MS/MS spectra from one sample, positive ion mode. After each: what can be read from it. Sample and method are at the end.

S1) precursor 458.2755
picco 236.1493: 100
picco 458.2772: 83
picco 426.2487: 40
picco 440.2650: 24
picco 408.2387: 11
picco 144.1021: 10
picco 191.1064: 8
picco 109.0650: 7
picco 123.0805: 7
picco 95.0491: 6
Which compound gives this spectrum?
The ion is C23H40NO8+. Retention 6.5 min.

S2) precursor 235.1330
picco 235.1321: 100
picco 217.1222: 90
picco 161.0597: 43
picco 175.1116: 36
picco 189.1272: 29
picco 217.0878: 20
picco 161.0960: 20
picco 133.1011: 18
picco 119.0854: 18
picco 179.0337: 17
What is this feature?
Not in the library, but it fragments like parthenolide (C=C1C(=O)OC2C1CCC(C)=CCCC1(C)OC21) offset by -14.0157 = -CH2. 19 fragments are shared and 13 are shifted. Formula C14H18O3, [M+H]+. The link is tentative. Retention 6.7 min.

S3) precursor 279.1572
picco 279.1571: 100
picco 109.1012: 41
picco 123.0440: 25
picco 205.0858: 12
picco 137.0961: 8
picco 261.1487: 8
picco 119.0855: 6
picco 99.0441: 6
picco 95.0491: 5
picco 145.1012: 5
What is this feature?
The ion is C14H24NaO4+. This ion alone may not settle the call. Retention 6.8 min.

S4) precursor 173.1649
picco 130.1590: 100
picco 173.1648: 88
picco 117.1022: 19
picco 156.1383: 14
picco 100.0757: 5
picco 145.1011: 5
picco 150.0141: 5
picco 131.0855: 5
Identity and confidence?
Likely formula C9H20N2O ([M+H]+, ion C9H21N2O+). Class: Organic carbonic acids and derivatives. Retention 7.2 min.
Chance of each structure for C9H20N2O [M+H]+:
1,1-dibutylurea, CCCCN(CCCC)C(N)=O (0.46)
other (0.54)

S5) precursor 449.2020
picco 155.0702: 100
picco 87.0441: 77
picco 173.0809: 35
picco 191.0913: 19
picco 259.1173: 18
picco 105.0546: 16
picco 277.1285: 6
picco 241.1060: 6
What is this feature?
Fragments: 259.1173 C12H19O6+, 191.0913 C8H15O5+, 173.0809 C8H13O4+, 155.0702 C8H11O3+, 105.0546 C4H9O3+, 87.0441 C4H7O2+. The ion is C20H33O11+. Class: Carboxylic acids and derivatives. Retention 7.2 min.

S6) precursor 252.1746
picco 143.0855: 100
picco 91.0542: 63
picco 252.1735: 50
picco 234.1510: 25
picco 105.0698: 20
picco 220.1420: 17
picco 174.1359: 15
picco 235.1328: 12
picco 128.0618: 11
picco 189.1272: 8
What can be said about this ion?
Fragments: 143.0855 C11H11+, 105.0698 C8H9+, 91.0542 C7H7+. The ion is C18H22N+. Retention 7.4 min.

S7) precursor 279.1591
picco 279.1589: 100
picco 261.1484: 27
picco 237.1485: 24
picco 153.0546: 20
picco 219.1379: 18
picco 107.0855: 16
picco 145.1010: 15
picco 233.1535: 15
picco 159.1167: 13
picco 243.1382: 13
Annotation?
Fragment formulas: 261.1484 C16H21O3+, 237.1485 C14H21O3+, 219.1379 C14H19O2+. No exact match. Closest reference: artemisinin, CC1CCC2C(C)C(=O)OC3OC4(C)CCC1C32OO4 ([M+H-H2O]+ 265.1434), shifted by +14.0157 (+CH2). 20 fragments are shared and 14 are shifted. That gives C16H23O4+. Treat the relationship as a lead only. Retention 7.5 min.

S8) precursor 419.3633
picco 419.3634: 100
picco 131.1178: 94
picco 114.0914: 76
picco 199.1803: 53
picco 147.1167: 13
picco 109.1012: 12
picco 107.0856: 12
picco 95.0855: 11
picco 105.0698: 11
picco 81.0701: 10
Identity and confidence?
Likely formula C26H46N2O2 ([M+H]+, ion C26H47N2O2+). Retention 7.5 min.

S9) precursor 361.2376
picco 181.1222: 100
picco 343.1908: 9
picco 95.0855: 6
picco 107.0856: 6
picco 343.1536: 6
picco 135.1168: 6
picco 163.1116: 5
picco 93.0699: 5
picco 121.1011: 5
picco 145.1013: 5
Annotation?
The ion is C22H33O4+. Retention 7.9 min.

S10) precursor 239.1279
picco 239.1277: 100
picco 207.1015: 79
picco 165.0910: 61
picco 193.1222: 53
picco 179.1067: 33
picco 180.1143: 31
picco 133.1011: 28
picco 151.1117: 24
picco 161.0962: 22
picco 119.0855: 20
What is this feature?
Fragments: 207.1015 C12H15O3+, 193.1222 C12H17O2+, 179.1067 C11H15O2+, 165.0910 C10H13O2+. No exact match. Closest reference: Methyl jasmonate, CCC=CCC1C(=O)CCC1CC(=O)OC ([M+H]+ 225.1485), shifted by +13.9793 (+O -H2). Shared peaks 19, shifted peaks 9. Likely C13H18O4, observed as [M+H]+. The link is tentative. Retention 7.9 min.

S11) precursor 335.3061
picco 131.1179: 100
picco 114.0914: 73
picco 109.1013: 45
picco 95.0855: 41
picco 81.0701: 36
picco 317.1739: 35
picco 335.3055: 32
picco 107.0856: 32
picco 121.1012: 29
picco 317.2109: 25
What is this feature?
Fragments: 131.1179 C6H15N2O+, 114.0914 C6H12NO+. Likely formula C21H38N2O ([M+H]+, ion C21H39N2O+). Class: Prenol lipids. Retention 8.4 min.

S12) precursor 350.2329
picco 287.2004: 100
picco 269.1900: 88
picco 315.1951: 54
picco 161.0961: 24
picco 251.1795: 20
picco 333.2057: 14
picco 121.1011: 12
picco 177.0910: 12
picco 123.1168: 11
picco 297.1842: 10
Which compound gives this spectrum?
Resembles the [M+NH4]+ spectrum of Ambrosic acid (C=C(C(=O)O)C1CC2(C)C(=O)CCC23OC1CC3C, m/z 282.1700); the precursor differs by +C5H8. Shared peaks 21, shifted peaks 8. Ion C20H32NO4+, neutral C20H28O4. The formula is firmer than the structure. Retention 8.6 min.

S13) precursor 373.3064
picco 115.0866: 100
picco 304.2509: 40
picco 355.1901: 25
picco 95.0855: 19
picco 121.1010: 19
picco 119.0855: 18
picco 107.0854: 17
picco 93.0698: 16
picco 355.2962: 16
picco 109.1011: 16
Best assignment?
Main product ions: 115.0866 C5H11N2O+, 95.0855 C7H11+. Likely formula C20H40N2O4 ([M+H]+, ion C20H41N2O4+). Retention 9.0 min.
Chance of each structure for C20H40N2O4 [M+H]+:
CCCCCCCCCCCCC(O)CC(=O)NC(CCCN)C(=O)O (in silico) (0.14)
other (0.86)

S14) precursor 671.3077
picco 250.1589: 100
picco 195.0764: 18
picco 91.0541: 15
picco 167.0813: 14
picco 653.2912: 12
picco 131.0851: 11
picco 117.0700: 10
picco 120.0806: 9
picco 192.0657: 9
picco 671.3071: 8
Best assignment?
Likely formula C37H42N4O8 ([M+H]+, ion C37H43N4O8+). Retention 9.0 min.

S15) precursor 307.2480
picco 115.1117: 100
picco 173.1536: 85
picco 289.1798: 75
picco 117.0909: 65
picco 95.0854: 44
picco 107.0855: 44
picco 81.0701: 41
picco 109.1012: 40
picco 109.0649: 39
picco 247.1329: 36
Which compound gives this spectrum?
Likely formula C16H34O5 ([M+H]+, ion C16H35O5+). Class: Organooxygen compounds. Retention 9.1 min.
Chance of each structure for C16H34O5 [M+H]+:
CCCCOCC(C)OCC(C)OCC(C)OCC(C)O (0.09)
2-[2-[2-(2-butoxypropoxy)propoxy]propoxy]propan-1-ol, CCCCOC(C)COC(C)COC(C)COC(C)CO (0.03)
other (0.88)

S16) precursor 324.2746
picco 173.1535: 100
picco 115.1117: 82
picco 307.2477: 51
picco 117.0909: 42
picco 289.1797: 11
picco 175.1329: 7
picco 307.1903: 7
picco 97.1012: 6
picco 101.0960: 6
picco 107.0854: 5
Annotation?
Likely formula C16H34O5 ([M+NH4]+, ion C16H38NO5+). Retention 9.1 min.
Chance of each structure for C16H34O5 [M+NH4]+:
CCCCOCC(C)OCC(C)OCC(C)OCC(C)O (0.45)
3-[3-[3-(3-butoxypropoxy)propoxy]propoxy]propan-1-ol, CCCCOCCCOCCCOCCCOCCCO (0.16)
2-[2-[2-(2-butoxypropoxy)propoxy]propoxy]propan-1-ol, CCCCOC(C)COC(C)COC(C)COC(C)CO (0.04)
other (0.35)

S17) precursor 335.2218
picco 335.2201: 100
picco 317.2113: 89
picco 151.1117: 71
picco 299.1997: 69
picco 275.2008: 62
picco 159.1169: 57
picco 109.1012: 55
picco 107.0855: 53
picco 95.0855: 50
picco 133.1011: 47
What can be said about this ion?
Fragments: 317.2113 C20H29O3+, 151.1117 C10H15O+. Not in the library, but it fragments like 6-Oxocativic acid (CC1=CC(=O)C2C(C)(C)CCCC2(C)C1CCC(C)CC(=O)O) offset by +13.9793 = +O -H2. 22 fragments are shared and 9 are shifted. So [M+H]+ of C20H30O4. The scaffold is a hypothesis. Retention 9.1 min.

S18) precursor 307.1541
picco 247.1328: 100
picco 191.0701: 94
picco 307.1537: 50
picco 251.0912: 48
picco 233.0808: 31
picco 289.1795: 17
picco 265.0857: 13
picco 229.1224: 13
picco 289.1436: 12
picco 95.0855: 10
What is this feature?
Likely formula C17H22O5 ([M+H]+, ion C17H23O5+). Retention 9.2 min.

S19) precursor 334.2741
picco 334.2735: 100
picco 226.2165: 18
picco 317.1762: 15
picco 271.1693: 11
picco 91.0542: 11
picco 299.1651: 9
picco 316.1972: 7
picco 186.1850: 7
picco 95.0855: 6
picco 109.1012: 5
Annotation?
The ion is C21H36NO2+. Retention 9.2 min.

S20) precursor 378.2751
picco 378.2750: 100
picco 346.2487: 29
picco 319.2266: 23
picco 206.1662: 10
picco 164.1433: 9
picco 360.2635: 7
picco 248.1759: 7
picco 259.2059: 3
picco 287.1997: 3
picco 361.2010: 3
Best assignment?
Likely formula C21H35N3O3 ([M+H]+, ion C21H36N3O3+). Retention 9.4 min.

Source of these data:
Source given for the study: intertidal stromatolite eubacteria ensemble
Instrument: Q Exactive
Study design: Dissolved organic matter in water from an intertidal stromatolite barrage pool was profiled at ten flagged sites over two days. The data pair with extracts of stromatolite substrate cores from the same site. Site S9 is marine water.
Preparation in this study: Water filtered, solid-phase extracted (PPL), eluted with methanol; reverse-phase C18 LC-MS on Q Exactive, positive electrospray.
Material: pool water (dissolved organic matter)
Site: S6
Setting: stromatolite barrage pool
Extract: methanol (100%)
Method: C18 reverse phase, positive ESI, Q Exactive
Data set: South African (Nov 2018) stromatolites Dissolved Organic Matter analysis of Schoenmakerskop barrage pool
